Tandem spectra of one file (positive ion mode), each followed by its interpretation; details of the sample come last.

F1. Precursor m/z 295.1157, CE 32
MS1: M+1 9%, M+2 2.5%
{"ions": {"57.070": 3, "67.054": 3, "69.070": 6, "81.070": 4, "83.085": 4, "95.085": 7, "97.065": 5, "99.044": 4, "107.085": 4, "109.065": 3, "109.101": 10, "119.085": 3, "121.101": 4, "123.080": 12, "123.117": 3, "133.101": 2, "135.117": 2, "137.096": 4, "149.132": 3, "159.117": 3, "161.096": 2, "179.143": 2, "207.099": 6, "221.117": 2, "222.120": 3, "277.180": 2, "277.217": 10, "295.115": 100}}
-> C13H20NaO6+; most likely C13H20O6 as [M+Na]+. No structure assigned. Elutes at 5.9 min.
Peak assignments: 57.070 C4H9+ | 67.054 C5H7+ | 69.070 C5H9+ | 81.070 C6H9+ | 83.085 C6H11+ | 95.085 C7H11+ | 97.065 C6H9O+ | 99.044 C5H7O2+ | 107.085 C8H11+ | 109.065 C7H9O+ | 109.101 C8H13+ | 119.085 C9H11+ | 133.101 C10H13+ | 135.117 C10H15+ | 137.096 C9H13O+ | 149.132 C11H17+ | 159.117 C12H15+ | 161.096 C11H13O+ | 207.099 C10H16NaO3+ | 221.117 C13H17O3+ | 295.115 precursor

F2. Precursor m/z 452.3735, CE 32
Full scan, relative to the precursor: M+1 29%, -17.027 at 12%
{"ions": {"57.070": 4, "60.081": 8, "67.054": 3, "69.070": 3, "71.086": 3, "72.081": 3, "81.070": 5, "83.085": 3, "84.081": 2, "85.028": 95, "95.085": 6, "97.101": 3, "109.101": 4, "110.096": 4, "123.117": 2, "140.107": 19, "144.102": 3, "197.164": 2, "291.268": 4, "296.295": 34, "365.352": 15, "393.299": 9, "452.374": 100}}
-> [M+H]+ of CAR 20:2, C27H49NO4 (rule-based lipid annotation). Elutes at 5.9 min.
Peak assignments: 60.081 C3H10N+ | 81.070 C6H9+ | 85.028 C4H5O2+ | 95.085 C7H11+ | 109.101 C8H13+ | 110.096 C7H12N+ | 140.107 C8H14NO+ | 291.268 C20H35O+ | 296.295 C19H38NO+ | 393.299 C24H41O4+ | 452.374 precursor

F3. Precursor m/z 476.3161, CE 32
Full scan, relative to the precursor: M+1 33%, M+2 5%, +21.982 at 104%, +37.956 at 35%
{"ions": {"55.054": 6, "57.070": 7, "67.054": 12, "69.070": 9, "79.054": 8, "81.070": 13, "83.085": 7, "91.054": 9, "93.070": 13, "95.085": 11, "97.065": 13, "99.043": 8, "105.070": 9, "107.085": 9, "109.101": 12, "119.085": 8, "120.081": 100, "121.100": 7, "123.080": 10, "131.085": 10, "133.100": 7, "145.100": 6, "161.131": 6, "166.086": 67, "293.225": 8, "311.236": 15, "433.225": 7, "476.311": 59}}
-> C31H41NO3, [M+H]+: FA 22:6 amide of phenylalanine or an isomer (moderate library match). Compound class: N-acyl amide. Elutes at 5.9 min.
Peak assignments: 55.054 C4H7+ | 67.054 C5H7+ | 69.070 C5H9+ | 79.054 C6H7+ | 81.070 C6H9+ | 91.054 C7H7+ | 93.070 C7H9+ | 95.085 C7H11+ | 105.070 C8H9+ | 107.085 C8H11+ | 119.085 C9H11+ | 120.081 C8H10N+ | 131.085 C10H11+ | 145.100 C11H13+ | 166.086 C9H12NO2+ | 476.311 precursor

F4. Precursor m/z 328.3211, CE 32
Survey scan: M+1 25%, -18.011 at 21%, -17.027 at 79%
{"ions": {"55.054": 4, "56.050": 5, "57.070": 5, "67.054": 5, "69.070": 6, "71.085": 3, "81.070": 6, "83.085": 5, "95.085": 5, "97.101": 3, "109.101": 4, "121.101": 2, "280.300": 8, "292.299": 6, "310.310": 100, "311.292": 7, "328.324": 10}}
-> Level 3: related to SPB 17:1;O2, with +C3H6 (+42.0470 Da). Formula C20H41NO2, [M+H]+. The formula is firmer than the structure. Elutes at 5.9 min.
Peak assignments: 55.054 C4H7+ | 56.050 C3H6N+ | 57.070 C4H9+ | 67.054 C5H7+ | 69.070 C5H9+ | 71.085 C5H11+ | 81.070 C6H9+ | 83.085 C6H11+ | 95.085 C7H11+ | 97.101 C7H13+ | 109.101 C8H13+ | 280.300 C19H38N+ | 292.299 C20H38N+ | 310.310 C20H40NO+ | 328.324 precursor

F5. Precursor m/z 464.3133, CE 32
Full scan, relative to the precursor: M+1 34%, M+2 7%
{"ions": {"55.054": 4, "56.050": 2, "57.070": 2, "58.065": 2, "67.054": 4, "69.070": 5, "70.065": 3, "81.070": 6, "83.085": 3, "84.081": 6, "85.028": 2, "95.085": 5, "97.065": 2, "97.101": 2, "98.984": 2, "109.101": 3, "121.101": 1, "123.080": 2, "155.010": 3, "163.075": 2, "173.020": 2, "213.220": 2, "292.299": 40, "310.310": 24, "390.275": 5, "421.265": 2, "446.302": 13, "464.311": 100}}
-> C23H47NO6P+; most likely C23H46NO6P as [M+H]+. No structure assigned. Class: Glycerophospholipids. Elutes at 5.9 min.
Possible structures for C23H46NO6P [M+H]+ (probability): CCCCCC=CCC=CCCCCCCCCNCCOP(=O)(O)OCC(O)CO (in silico), p=0.13 | not listed, p=0.87
Peak assignments: 55.054 C4H7+ | 56.050 C3H6N+ | 57.070 C4H9+ | 58.065 C3H8N+ | 67.054 C5H7+ | 69.070 C5H9+ | 70.065 C4H8N+ | 81.070 C6H9+ | 83.085 C6H11+ | 84.081 C5H10N+ | 85.028 C4H5O2+ | 95.085 C7H11+ | 97.065 C6H9O+ | 98.984 H4O4P+ | 109.101 C8H13+ | 155.010 C3H8O5P+ | 163.075 C10H11O2+ | 173.020 C3H10O6P+ | 292.299 C20H38N+ | 310.310 C20H40NO+ | 390.275 C20H41NO4P+ | 446.302 C23H45NO5P+ | 464.311 precursor

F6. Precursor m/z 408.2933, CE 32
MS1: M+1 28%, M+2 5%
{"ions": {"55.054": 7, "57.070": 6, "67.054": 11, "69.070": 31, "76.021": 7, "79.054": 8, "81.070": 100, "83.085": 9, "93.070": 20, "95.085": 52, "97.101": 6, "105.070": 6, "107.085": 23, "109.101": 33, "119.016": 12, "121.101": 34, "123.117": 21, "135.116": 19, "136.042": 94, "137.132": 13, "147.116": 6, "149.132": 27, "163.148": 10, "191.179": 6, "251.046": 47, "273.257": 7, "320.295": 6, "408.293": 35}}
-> C24H42NO2S+; most likely C24H41NO2S as [M+H]+. No structure assigned. Class: Prenol lipids. Elutes at 5.9 min.
Possible structures for C24H41NO2S [M+H]+ (probability): COC(=O)C(N)CSCC=C(C)CCC=C(C)CCC=C(C)CCC=C(C)C, p=0.37 | COC(=O)C(CS)NCC=C(C)CCC=C(C)CCC=C(C)CCC=C(C)C, p=0.04 | COC(=O)C(N)CSC(C=C(C)CCC=C(C)C)CC=C(C)CCC=C(C)C, p=0.03 | not listed, p=0.56
Peak assignments: 55.054 C4H7+ | 57.070 C4H9+ | 67.054 C5H7+ | 69.070 C5H9+ | 76.021 C2H6NS+ | 79.054 C6H7+ | 81.070 C6H9+ | 83.085 C6H11+ | 93.070 C7H9+ | 95.085 C7H11+ | 97.101 C7H13+ | 105.070 C8H9+ | 107.085 C8H11+ | 109.101 C8H13+ | 119.016 C4H7O2S+ | 135.116 C10H15+ | 136.042 C4H10NO2S+ | 137.132 C10H17+ | 147.116 C11H15+ | 149.132 C11H17+ | 163.148 C12H19+ | 191.179 C14H23+ | 273.257 C20H33+ | 320.295 C21H38NO+ | 408.293 precursor

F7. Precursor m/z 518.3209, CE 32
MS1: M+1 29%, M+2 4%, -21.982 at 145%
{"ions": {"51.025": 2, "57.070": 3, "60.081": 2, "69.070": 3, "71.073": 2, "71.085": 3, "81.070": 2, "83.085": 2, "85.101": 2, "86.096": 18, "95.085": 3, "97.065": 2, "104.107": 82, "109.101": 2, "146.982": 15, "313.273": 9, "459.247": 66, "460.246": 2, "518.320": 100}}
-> Lipid LPC 16:0 (C24H50NO7P, [M+Na]+), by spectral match. Class: lysophosphatidylcholine. Elutes at 5.9 min.
Peak assignments: 57.070 C4H9+ | 60.081 C3H10N+ | 69.070 C5H9+ | 71.085 C5H11+ | 81.070 C6H9+ | 83.085 C6H11+ | 85.101 C6H13+ | 86.096 C5H12N+ | 95.085 C7H11+ | 104.107 C5H14NO+ | 109.101 C8H13+ | 146.982 C2H5NaO4P+ | 313.273 C19H37O3+ | 459.247 C21H41NaO7P+ | 518.320 precursor

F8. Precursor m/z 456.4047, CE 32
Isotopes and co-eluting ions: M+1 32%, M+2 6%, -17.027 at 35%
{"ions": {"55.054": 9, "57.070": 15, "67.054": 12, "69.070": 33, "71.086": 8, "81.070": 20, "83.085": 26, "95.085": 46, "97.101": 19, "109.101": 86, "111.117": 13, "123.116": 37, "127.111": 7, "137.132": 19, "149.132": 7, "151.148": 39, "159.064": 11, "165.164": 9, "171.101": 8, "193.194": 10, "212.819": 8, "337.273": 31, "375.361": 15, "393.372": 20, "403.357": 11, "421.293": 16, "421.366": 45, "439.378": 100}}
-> The ion is C27H54NO4+. Elutes at 5.9 min.
Peak assignments: 55.054 C4H7+ | 57.070 C4H9+ | 67.054 C5H7+ | 69.070 C5H9+ | 71.086 C5H11+ | 81.070 C6H9+ | 83.085 C6H11+ | 95.085 C7H11+ | 97.101 C7H13+ | 109.101 C8H13+ | 111.117 C8H15+ | 127.111 C8H15O+ | 137.132 C10H17+ | 149.132 C11H17+ | 151.148 C11H19+ | 159.064 C7H11O4+ | 165.164 C12H21+ | 171.101 C9H15O3+ | 193.194 C14H25+ | 375.361 C26H47O+ | 393.372 C26H49O2+ | 403.357 C27H47O2+ | 421.366 C27H49O3+ | 439.378 C27H51O4+

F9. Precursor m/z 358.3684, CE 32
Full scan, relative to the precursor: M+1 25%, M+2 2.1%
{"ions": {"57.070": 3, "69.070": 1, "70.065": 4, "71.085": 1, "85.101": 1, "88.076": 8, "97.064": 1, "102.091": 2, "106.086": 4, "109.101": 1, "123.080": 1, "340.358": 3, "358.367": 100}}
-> The ion is C22H48NO2+. Elutes at 5.9 min.
Peak assignments: 57.070 C4H9+ | 69.070 C5H9+ | 71.085 C5H11+ | 85.101 C6H13+ | 97.064 C6H9O+ | 109.101 C8H13+ | 340.358 C22H46NO+ | 358.367 precursor

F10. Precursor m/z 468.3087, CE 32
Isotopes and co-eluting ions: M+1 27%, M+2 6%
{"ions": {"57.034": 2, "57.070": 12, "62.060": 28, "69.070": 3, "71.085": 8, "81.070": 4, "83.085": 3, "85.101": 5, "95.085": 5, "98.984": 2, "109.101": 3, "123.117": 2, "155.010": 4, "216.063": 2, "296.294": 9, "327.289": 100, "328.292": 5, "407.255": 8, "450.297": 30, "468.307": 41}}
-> Lipid: LPE 17:0 (C22H46NO7P, [M+H]+). Elutes at 5.9 min.
Peak assignments: 57.070 C4H9+ | 62.060 C2H8NO+ | 71.085 C5H11+ | 85.101 C6H13+ | 95.085 C7H11+ | 296.294 C19H38NO+ | 327.289 C20H39O3+ | 407.255 C20H40O6P+ | 450.297 C22H45NO6P+ | 468.307 precursor

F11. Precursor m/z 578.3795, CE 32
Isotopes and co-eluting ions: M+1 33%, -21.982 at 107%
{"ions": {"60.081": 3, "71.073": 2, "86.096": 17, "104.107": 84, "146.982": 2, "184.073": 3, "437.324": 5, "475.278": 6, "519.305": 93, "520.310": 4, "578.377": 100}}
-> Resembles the [M+Na]+ spectrum of LPC O-18:0 (m/z 532.3737); the precursor differs by +CH2O2. So [M+Na]+ of C27H58NO8P. The link is tentative. Elutes at 5.9 min.
Peak assignments: 60.081 C3H10N+ | 86.096 C5H12N+ | 104.107 C5H14NO+ | 146.982 C2H5NaO4P+ | 519.305 C24H49NaO8P+ | 578.377 precursor

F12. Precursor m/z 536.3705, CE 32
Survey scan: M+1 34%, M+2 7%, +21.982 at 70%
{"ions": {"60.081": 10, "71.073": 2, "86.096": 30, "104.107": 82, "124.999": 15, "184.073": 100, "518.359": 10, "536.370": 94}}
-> LPC 19:1, C27H54NO7P, [M+H]+; lysophosphatidylcholine by its class-specific fragments. Elutes at 5.9 min.
Peak assignments: 60.081 C3H10N+ | 86.096 C5H12N+ | 104.107 C5H14NO+ | 124.999 C2H6O4P+ | 184.073 C5H15NO4P+ | 518.359 C27H53NO6P+ | 536.370 precursor

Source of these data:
Organism or sample type: Mus musculus
MS platform: Thermo Q Exactive HF hybrid Orbitrap
Material: liver
Medium: standard chow diet
Dataset: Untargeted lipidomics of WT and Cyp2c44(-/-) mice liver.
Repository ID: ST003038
